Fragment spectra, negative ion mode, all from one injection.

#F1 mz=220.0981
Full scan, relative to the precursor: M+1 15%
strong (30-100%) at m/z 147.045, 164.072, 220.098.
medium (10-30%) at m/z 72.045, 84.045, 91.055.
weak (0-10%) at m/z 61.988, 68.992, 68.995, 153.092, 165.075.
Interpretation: Ion formula C12H14NO3-; adduct and structure open. Likely class: Carboxylic acids and derivatives. Confidence 1.00. Retention 494 s. Collision energy 30.
Fragment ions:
- 72.045 = C3H6NO-
- 84.045 = C4H6NO-
- 91.055 = C7H7-
- 147.045 = C9H7O2-
- 164.072 = C9H10NO2-
- 220.098 = C12H14NO3- precursor

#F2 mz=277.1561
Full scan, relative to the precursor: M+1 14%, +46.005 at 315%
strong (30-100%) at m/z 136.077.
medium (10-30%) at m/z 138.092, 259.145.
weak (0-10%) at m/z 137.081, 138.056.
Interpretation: Ion formula probably C15H21N2O3-. Confidence 0.76. Retention 413 s. Collision energy 30.
Fragment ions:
- 136.077 = C8H10NO-
- 138.056 = C7H8NO2-
- 138.092 = C8H12NO-
- 259.145 = C15H19N2O2-

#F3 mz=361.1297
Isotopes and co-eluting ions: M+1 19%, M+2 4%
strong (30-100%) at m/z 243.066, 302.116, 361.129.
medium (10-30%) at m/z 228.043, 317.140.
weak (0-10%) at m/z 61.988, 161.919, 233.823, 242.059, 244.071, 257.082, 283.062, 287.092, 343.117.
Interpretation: Ion formula probably C19H21O7-. Confidence 0.82. Retention 416 s. Collision energy 30.
Fragment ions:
- 228.043 = C13H8O4-•
- 243.066 = C14H11O4-
- 257.082 = C15H13O4-
- 287.092 = C16H15O5-
- 302.116 = C17H18O5-•
- 317.140 = C18H21O5-
- 343.117 = C19H19O6-
- 361.129 = C19H21O7- precursor

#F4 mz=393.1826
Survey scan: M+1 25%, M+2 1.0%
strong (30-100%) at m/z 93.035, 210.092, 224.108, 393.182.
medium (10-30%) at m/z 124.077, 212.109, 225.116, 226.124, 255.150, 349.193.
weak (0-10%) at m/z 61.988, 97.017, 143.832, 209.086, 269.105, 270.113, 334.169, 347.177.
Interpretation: Ion formula probably C23H25N2O4-. Confidence 0.89. Retention 460 s. Collision energy 30.
Fragment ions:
- 93.035 = C6H5O-
- 124.077 = C7H10NO-
- 210.092 = C14H12NO-
- 212.109 = C14H14NO-
- 224.108 = C15H14NO-
- 225.116 = C15H15NO-•
- 226.124 = C15H16NO-
- 255.150 = C16H19N2O-
- 347.177 = C22H23N2O2-
- 349.193 = C22H25N2O2-
- 393.182 = C23H25N2O4- precursor

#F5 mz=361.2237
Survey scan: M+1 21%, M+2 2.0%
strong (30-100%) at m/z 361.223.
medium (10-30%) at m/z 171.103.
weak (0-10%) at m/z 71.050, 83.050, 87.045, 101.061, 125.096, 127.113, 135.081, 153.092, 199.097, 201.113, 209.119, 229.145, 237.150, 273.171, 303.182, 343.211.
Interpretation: Likely formula C18H34O7 ([M-H]-, ion C18H33O7-). Confidence 0.96. Retention 440 s. Collision energy 30.
Fragment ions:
- 71.050 = C4H7O-
- 83.050 = C5H7O-
- 87.045 = C4H7O2-
- 101.061 = C5H9O2-
- 127.113 = C8H15O-
- 135.081 = C9H11O-
- 153.092 = C9H13O2-
- 171.103 = C9H15O3-
- 199.097 = C10H15O4-
- 201.113 = C10H17O4-
- 229.145 = C12H21O4-
- 273.171 = C14H25O5-
- 303.182 = C15H27O6-
- 343.211 = C18H31O6-
- 361.223 = C18H33O7- precursor

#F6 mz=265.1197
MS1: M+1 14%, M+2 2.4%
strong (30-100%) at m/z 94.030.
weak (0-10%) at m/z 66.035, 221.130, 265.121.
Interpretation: Best formula C13H18N2O4 as [M-H]-; not identified further. Retention 484 s. Collision energy 30.
Fragment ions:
- 94.030 = C5H4NO-
- 221.130 = C12H17N2O2-
- 265.121 = C13H17N2O4- precursor

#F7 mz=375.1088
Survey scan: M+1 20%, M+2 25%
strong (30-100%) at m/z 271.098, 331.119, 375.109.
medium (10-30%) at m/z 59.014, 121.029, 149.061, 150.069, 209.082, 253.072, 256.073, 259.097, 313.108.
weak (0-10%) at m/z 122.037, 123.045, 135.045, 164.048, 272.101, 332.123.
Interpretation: Likely formula C19H20O8 ([M-H]-, ion C19H19O8-). Confidence 0.98. Retention 464 s. Collision energy 30.
Fragment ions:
- 59.014 = C2H3O2-
- 121.029 = C7H5O2-
- 123.045 = C7H7O2-
- 135.045 = C8H7O2-
- 149.061 = C9H9O2-
- 150.069 = C9H10O2-•
- 209.082 = C11H13O4-
- 253.072 = C12H13O6-
- 256.073 = C15H12O4-•
- 259.097 = C15H15O4-
- 271.098 = C16H15O4-
- 313.108 = C18H17O5-
- 331.119 = C18H19O6-
- 375.109 = C19H19O8- precursor

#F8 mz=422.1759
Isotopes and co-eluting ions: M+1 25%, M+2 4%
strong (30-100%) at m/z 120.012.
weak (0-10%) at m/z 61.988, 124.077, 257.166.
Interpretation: Likely formula C20H29N3O5S ([M-H]-, ion C20H28N3O5S-). Confidence 0.85. Retention 466 s. Collision energy 30.
Fragment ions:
- 120.012 = C3H6NO2S-
- 124.077 = C7H10NO-
- 257.166 = C16H21N2O-

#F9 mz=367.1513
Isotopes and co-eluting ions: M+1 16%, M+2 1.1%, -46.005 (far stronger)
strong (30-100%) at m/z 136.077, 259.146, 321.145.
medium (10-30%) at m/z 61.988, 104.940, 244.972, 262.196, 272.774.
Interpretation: Ion formula C17H23N2O7-; adduct and structure open. This ion alone may not settle the call. Confidence 0.92. Retention 412 s. Collision energy 30.
Fragment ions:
- 136.077 = C8H10NO-
- 259.146 = C15H19N2O2-
- 321.145 = C16H21N2O5-

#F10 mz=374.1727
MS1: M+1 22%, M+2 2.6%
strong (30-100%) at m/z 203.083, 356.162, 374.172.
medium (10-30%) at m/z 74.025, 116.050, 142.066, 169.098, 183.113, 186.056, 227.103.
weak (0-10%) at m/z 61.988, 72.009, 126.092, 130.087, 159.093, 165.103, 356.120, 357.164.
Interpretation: Likely formula C19H25N3O5 ([M-H]-, ion C19H24N3O5-). Likely class: Carboxylic acids and derivatives. Confidence 1.00. Retention 414 s. Collision energy 30.
Fragment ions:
- 72.009 = C2H2NO2-
- 74.025 = C2H4NO2-
- 116.050 = C8H6N-
- 130.087 = C6H12NO2-
- 142.066 = C10H8N-
- 159.093 = C10H11N2-
- 165.103 = C9H13N2O-
- 169.098 = C8H13N2O2-
- 183.113 = C9H15N2O2-
- 186.056 = C11H8NO2-
- 203.083 = C11H11N2O2-
- 227.103 = C10H15N2O4-
- 356.162 = C19H22N3O4-
- 374.172 = C19H24N3O5- precursor

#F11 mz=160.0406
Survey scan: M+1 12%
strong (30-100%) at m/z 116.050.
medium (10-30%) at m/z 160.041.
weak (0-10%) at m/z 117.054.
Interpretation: Likely formula C9H7NO2 ([M-H]-, ion C9H6NO2-). Confidence 0.97. Retention 467 s. Collision energy 30.
Fragment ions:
- 116.050 = C8H6N-
- 160.041 = C9H6NO2- precursor
Candidates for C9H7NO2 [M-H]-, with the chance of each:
- Indole-3-carboxylic acid, O=C(O)c1c[nH]c2ccccc12 (0.10)
- Indole-2-carboxylic acid, O=C(O)c1cc2ccccc2[nH]1 (0.09)
- 2H-isoindole-4-carboxylic acid, O=C(O)c1cccc2c[nH]cc12 (0.03)
- Indole-5-carboxylic acid, O=C(O)c1ccc2[nH]ccc2c1 (0.03)
- none of these (0.75)

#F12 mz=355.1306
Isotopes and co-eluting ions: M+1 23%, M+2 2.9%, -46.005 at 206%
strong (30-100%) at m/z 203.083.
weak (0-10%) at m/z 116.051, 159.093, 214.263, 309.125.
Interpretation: Ion formula probably C19H19N2O5-. Confidence 0.74. Retention 462 s. Collision energy 30.
Fragment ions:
- 116.051 = C8H6N-
- 159.093 = C10H11N2-
- 203.083 = C11H11N2O2-
- 309.125 = C18H17N2O3-

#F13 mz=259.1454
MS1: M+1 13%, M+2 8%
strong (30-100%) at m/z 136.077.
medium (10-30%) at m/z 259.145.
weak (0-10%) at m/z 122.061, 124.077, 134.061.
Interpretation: Ion formula C15H19N2O2-; adduct and structure open. Confidence 0.98. May be an in-source fragment of F9. Retention 412 s. Collision energy 30.
Fragment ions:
- 122.061 = C7H8NO-
- 124.077 = C7H10NO-
- 134.061 = C8H8NO-
- 136.077 = C8H10NO-
- 259.145 = C15H19N2O2- precursor

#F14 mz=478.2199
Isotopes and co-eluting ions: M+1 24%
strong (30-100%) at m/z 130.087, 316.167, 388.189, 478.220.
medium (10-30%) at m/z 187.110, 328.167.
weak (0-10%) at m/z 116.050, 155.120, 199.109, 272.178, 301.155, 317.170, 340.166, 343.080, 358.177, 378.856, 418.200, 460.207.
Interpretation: Likely formula C23H33N3O8 ([M-H]-, ion C23H32N3O8-). Likely class: Carboxylic acids and derivatives. Confidence 0.97. Retention 425 s. Collision energy 30.
Fragment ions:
- 116.050 = C8H6N-
- 130.087 = C6H12NO2-
- 187.110 = C8H15N2O3-
- 199.109 = C9H15N2O3-
- 301.155 = C17H21N2O3-
- 316.167 = C17H22N3O3-
- 328.167 = C18H22N3O3-
- 340.166 = C19H22N3O3-
- 358.177 = C19H24N3O4-
- 460.207 = C23H30N3O7-
- 478.220 = C23H32N3O8- precursor

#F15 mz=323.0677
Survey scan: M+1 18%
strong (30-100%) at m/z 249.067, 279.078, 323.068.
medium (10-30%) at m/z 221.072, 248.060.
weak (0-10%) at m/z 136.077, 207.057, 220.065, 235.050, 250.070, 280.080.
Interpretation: Likely formula C17H12N2O5 ([M-H]-, ion C17H11N2O5-). Confidence 0.92. Retention 442 s. Collision energy 30.
Fragment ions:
- 207.057 = C13H7N2O-
- 221.072 = C14H9N2O-
- 248.060 = C15H8N2O2-•
- 249.067 = C15H9N2O2-
- 279.078 = C16H11N2O3-
- 323.068 = C17H11N2O5- precursor
Candidates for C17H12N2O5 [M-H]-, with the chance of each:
- O=C(O)c1cc2c([nH]c3ccc(O)cc32)c(-c2ccc(CO)o2)n1 (in silico) (0.11)
- O=C1Nc2ccc(C(=O)O)cc2C1=Cc1[nH]cc2c1CCOC2=O (0.05)
- none of these (0.84)

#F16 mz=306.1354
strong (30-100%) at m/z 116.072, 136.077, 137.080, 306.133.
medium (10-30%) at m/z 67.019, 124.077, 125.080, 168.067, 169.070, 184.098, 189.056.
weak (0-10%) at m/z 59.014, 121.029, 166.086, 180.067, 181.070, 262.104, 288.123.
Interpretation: Ion formula C16H20NO5-; adduct and structure open. Likely class: Carboxylic acids and derivatives. Confidence 1.00. Retention 453 s. Collision energy 30.
Fragment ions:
- 59.014 = C2H3O2-
- 67.019 = C4H3O-
- 116.072 = C5H10NO2-
- 121.029 = C7H5O2-
- 124.077 = C7H10NO-
- 136.077 = C8H10NO-
- 166.086 = C9H12NO2-
- 168.067 = C8H10NO3-
- 180.067 = C9H10NO3-
- 184.098 = C9H14NO3-
- 189.056 = C11H9O3-
- 288.123 = C16H18NO4-
- 306.133 = C16H20NO5- precursor

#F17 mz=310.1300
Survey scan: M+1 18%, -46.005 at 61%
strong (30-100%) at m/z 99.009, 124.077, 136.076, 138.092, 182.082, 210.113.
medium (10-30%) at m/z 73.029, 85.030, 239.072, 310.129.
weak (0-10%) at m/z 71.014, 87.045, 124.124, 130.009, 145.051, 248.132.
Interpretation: Ion formula C15H20NO6-; adduct and structure open. Confidence 0.96. Retention 477 s. Collision energy 30.
Fragment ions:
- 71.014 = C3H3O2-
- 73.029 = C3H5O2-
- 85.030 = C4H5O2-
- 87.045 = C4H7O2-
- 99.009 = C4H3O3-
- 124.077 = C7H10NO-
- 136.076 = C8H10NO-
- 138.092 = C8H12NO-
- 145.051 = C6H9O4-
- 182.082 = C9H12NO3-
- 210.113 = C11H16NO3-
- 310.129 = C15H20NO6- precursor

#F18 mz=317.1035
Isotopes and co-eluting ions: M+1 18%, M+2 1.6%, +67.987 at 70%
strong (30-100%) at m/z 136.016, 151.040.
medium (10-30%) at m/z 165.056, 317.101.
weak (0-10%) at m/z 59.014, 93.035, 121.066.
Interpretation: Ion formula probably C17H17O6-. Confidence 0.88. Retention 433 s. Collision energy 30.
Fragment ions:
- 136.016 = C7H4O3-•
- 151.040 = C8H7O3-
- 165.056 = C9H9O3-
- 317.101 = C17H17O6- precursor

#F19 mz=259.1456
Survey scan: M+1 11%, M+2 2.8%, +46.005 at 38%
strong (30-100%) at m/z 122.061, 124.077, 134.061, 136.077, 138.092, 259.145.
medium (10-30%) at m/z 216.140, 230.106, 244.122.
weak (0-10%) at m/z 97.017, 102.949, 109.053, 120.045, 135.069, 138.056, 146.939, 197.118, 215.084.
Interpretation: Ion formula C15H19N2O2-; adduct and structure open. Confidence 1.00. Retention 470 s. Collision energy 30.
Fragment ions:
- 120.045 = C7H6NO-
- 122.061 = C7H8NO-
- 124.077 = C7H10NO-
- 134.061 = C8H8NO-
- 136.077 = C8H10NO-
- 138.056 = C7H8NO2-
- 138.092 = C8H12NO-
- 216.140 = C14H18NO-
- 230.106 = C13H14N2O2-•
- 244.122 = C14H16N2O2-•
- 259.145 = C15H19N2O2- precursor

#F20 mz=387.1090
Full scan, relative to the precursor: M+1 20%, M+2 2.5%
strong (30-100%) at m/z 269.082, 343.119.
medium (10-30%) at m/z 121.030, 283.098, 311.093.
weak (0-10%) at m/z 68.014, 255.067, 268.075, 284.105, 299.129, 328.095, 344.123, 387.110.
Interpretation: Likely formula C20H20O8 ([M-H]-, ion C20H19O8-). Confidence 0.99. Retention 475 s. Collision energy 30.
Fragment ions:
- 121.030 = C7H5O2-
- 255.067 = C15H11O4-
- 269.082 = C16H13O4-
- 283.098 = C17H15O4-
- 311.093 = C18H15O5-
- 343.119 = C19H19O6-
- 387.110 = C20H19O8- precursor
Candidates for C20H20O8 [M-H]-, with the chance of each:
- COc1cc(C2Oc3c(OC)cc(CCC(=O)O)cc3C2C(=O)O)ccc1O (in silico) (0.13)
- COc1ccc(C2OC(=O)c3cc(OC)c(OC)cc3C2C(=O)O)cc1OC (0.06)
- none of these (0.81)

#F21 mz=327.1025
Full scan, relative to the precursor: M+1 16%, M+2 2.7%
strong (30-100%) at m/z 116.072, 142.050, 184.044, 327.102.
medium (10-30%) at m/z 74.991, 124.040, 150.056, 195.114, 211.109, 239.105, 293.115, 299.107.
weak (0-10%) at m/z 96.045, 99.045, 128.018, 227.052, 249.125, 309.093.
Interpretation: Likely formula C14H20N2O5S ([M-H]-, ion C14H19N2O5S-). Likely class: Carboxylic acids and derivatives. Confidence 0.98. Retention 462 s. Collision energy 30.
Fragment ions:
- 74.991 = C2H3OS-
- 96.045 = C5H6NO-
- 99.045 = C5H7O2-
- 116.072 = C5H10NO2-
- 124.040 = C6H6NO2-
- 128.018 = C5H6NOS-
- 142.050 = C6H8NO3-
- 150.056 = C8H8NO2-
- 184.044 = C8H10NO2S-
- 195.114 = C10H15N2O2-
- 211.109 = C10H15N2O3-
- 249.125 = C13H17N2O3-
- 293.115 = C14H17N2O5-
- 299.107 = C13H19N2O4S-
- 327.102 = C14H19N2O5S- precursor

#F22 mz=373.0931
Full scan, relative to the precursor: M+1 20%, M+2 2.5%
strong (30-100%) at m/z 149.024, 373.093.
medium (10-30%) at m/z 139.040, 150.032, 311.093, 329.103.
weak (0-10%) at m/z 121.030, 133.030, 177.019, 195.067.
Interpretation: Likely formula C19H18O8 ([M-H]-, ion C19H17O8-). Confidence 0.99. Retention 485 s. Collision energy 30.
Fragment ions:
- 133.030 = C8H5O2-
- 139.040 = C7H7O3-
- 149.024 = C8H5O3-
- 150.032 = C8H6O3-•
- 177.019 = C9H5O4-
- 195.067 = C10H11O4-
- 311.093 = C18H15O5-
- 329.103 = C18H17O6-
- 373.093 = C19H17O8- precursor

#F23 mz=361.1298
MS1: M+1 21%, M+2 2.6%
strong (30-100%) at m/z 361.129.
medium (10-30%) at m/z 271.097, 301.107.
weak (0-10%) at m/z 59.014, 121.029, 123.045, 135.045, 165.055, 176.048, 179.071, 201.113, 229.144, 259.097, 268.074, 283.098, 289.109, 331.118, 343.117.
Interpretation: Ion formula C19H21O7-; adduct and structure open. Confidence 1.00. Retention 456 s. Collision energy 30.
Fragment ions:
- 59.014 = C2H3O2-
- 121.029 = C7H5O2-
- 123.045 = C7H7O2-
- 135.045 = C8H7O2-
- 165.055 = C9H9O3-
- 176.048 = C10H8O3-•
- 179.071 = C10H11O3-
- 259.097 = C15H15O4-
- 268.074 = C16H12O4-•
- 271.097 = C16H15O4-
- 283.098 = C17H15O4-
- 301.107 = C17H17O5-
- 331.118 = C18H19O6-
- 343.117 = C19H19O6-
- 361.129 = C19H21O7- precursor

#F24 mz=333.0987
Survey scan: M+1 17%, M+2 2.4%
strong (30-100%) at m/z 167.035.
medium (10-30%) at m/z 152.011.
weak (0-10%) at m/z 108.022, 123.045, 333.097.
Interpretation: Likely formula C17H18O7 ([M-H]-, ion C17H17O7-). Confidence 0.95. Retention 439 s. Collision energy 30.
Fragment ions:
- 123.045 = C7H7O2-
- 152.011 = C7H4O4-•
- 167.035 = C8H7O4-
- 333.097 = C17H17O7- precursor

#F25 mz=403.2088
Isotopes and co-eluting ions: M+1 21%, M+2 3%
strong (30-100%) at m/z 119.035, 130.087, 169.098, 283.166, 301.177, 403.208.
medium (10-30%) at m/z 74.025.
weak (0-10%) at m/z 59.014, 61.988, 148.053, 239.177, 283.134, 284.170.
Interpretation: Likely formula C18H32N2O8 ([M-H]-, ion C18H31N2O8-). Likely class: Carboxylic acids and derivatives. Confidence 0.96. Retention 411 s. Collision energy 30.
Fragment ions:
- 59.014 = C2H3O2-
- 74.025 = C2H4NO2-
- 119.035 = C4H7O4-
- 130.087 = C6H12NO2-
- 169.098 = C8H13N2O2-
- 239.177 = C13H23N2O2-
- 283.166 = C14H23N2O4-
- 301.177 = C14H25N2O5-
- 403.208 = C18H31N2O8- precursor

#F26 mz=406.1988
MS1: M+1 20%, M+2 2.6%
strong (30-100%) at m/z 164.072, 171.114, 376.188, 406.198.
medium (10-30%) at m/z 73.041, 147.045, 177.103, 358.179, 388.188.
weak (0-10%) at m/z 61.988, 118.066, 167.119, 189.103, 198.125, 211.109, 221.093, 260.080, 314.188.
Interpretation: Ion formula C20H28N3O6-; adduct and structure open. Likely class: Polypeptides. Confidence 1.00. Retention 488 s. Collision energy 30.
Fragment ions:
- 73.041 = C2H5N2O-
- 118.066 = C8H8N-
- 147.045 = C9H7O2-
- 164.072 = C9H10NO2-
- 167.119 = C9H15N2O-
- 171.114 = C8H15N2O2-
- 177.103 = C10H13N2O-
- 189.103 = C11H13N2O-
- 198.125 = C9H16N3O2-
- 211.109 = C10H15N2O3-
- 221.093 = C11H13N2O3-
- 314.188 = C18H24N3O2-
- 376.188 = C19H26N3O5-
- 388.188 = C20H26N3O5-
- 406.198 = C20H28N3O6- precursor

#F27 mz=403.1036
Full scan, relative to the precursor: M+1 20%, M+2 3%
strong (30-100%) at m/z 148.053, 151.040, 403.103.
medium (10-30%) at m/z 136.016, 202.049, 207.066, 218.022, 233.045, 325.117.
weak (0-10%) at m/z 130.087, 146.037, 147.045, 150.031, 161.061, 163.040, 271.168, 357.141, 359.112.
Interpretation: Likely formula C20H20O9 ([M-H]-, ion C20H19O9-). Confidence 0.98. Retention 465 s. Collision energy 30.
Fragment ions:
- 136.016 = C7H4O3-•
- 147.045 = C9H7O2-
- 148.053 = C9H8O2-•
- 151.040 = C8H7O3-
- 161.061 = C10H9O2-
- 163.040 = C9H7O3-
- 202.049 = C8H10O6-•
- 207.066 = C11H11O4-
- 218.022 = C11H6O5-•
- 233.045 = C12H9O5-
- 359.112 = C19H19O7-
- 403.103 = C20H19O9- precursor
Candidates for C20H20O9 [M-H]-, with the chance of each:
- COc1cc(C2OC(c3ccc(O)c(OC)c3)C(C(=O)O)C2C(=O)O)ccc1O (0.21)
- none of these (0.79)

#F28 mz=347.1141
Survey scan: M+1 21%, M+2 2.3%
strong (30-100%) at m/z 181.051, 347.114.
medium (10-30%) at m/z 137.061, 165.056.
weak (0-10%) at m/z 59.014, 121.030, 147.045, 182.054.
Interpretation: Ion formula C18H19O7-; adduct and structure open. Confidence 0.99. Retention 472 s. Collision energy 30.
Fragment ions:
- 59.014 = C2H3O2-
- 137.061 = C8H9O2-
- 147.045 = C9H7O2-
- 165.056 = C9H9O3-
- 181.051 = C9H9O4-
- 347.114 = C18H19O7- precursor

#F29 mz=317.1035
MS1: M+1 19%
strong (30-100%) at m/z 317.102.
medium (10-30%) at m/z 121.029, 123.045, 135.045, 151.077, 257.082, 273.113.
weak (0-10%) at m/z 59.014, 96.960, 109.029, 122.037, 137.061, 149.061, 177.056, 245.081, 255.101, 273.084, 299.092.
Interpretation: Ion formula C17H17O6-; adduct and structure open. Confidence 0.99. Retention 498 s. Collision energy 30.
Fragment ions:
- 59.014 = C2H3O2-
- 109.029 = C6H5O2-
- 121.029 = C7H5O2-
- 123.045 = C7H7O2-
- 135.045 = C8H7O2-
- 137.061 = C8H9O2-
- 149.061 = C9H9O2-
- 151.077 = C9H11O2-
- 177.056 = C10H9O3-
- 245.081 = C14H13O4-
- 255.101 = C16H15O3-
- 257.082 = C15H13O4-
- 273.113 = C16H17O4-
- 299.092 = C17H15O5-
- 317.102 = C17H17O6- precursor

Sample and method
Mass spectrometer: Thermo Scientific Q Exactive Plus
Repository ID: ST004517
